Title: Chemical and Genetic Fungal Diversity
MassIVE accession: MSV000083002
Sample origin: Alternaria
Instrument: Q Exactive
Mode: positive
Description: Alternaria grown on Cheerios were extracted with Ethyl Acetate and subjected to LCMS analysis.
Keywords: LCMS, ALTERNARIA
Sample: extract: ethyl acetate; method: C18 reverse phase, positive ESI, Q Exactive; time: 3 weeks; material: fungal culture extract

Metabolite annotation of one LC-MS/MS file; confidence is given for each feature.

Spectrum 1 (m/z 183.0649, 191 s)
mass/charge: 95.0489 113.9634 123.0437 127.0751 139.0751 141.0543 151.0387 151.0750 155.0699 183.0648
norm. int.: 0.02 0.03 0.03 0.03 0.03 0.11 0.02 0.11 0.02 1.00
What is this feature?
C9H11O4+; most likely C9H10O4 as [M+H]+. No structure assigned.
Fragment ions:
m/z 95.0489 C6H7O+ loss of C3H4O3
m/z 123.0437 C7H7O2+ loss of C2H4O2
m/z 127.0751 C7H11O2+ loss of C2O2
m/z 139.0751 C8H11O2+ loss of CO2
m/z 141.0543 C7H9O3+ loss of C2H2O
m/z 151.0387 C8H7O3+ loss of CH4O
m/z 155.0699 C8H11O3+ loss of CO
m/z 183.0648 precursor

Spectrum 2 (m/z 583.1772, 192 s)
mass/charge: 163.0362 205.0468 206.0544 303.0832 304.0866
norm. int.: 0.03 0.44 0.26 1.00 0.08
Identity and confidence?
Ion formula C28H32NaO12+; adduct and structure open.
Fragment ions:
m/z 205.0468 C9H10NaO4+
m/z 206.0544 C9H11NaO4+•
m/z 303.0832 C14H16NaO6+

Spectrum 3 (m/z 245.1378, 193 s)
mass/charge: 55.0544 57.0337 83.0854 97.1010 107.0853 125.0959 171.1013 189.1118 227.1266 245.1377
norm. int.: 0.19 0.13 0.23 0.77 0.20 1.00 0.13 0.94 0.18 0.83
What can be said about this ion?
Level 3: related to the [M+H]+ ion of Diethyl 2-methyl-3-oxosuccinate, CCOC(=O)C(=O)C(C)C(=O)OCC, with +C3H6 (+42.0470 Da). Ion C12H21O5+, neutral C12H20O5. Treat the relationship as a lead only.
Fragment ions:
m/z 55.0544 C4H7+
m/z 57.0337 C3H5O+
m/z 83.0854 C6H11+
m/z 97.1010 C7H13+
m/z 107.0853 C8H11+
m/z 125.0959 C8H13O+
m/z 171.1013 C9H15O3+ loss of C3H6O2
m/z 189.1118 C9H17O4+ loss of C3H4O
m/z 245.1377 precursor

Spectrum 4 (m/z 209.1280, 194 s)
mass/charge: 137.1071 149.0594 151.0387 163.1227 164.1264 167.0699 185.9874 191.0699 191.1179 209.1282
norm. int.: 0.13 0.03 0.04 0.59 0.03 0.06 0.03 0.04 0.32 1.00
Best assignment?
Ion formula C11H17N2O2+; adduct and structure open.
Fragment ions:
m/z 137.1071 C8H13N2+ loss of C3H4O2
m/z 149.0594 C9H9O2+ loss of C2H8N2
m/z 163.1227 C10H15N2+ loss of CH2O2
m/z 191.1179 C11H15N2O+ loss of H2O
m/z 209.1282 precursor

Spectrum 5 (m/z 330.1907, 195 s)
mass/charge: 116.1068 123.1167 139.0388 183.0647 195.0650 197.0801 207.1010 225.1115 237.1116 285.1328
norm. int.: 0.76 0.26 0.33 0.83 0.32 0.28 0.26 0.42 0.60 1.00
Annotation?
Ion formula C16H28NO6+; adduct and structure open.
Fragment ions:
m/z 123.1167 C9H15+
m/z 139.0388 C7H7O3+
m/z 183.0647 C9H11O4+
m/z 197.0801 C10H13O4+
m/z 225.1115 C12H17O4+
m/z 237.1116 C13H17O4+ loss of C3H11NO2
m/z 285.1328 C14H21O6+ loss of C2H7N
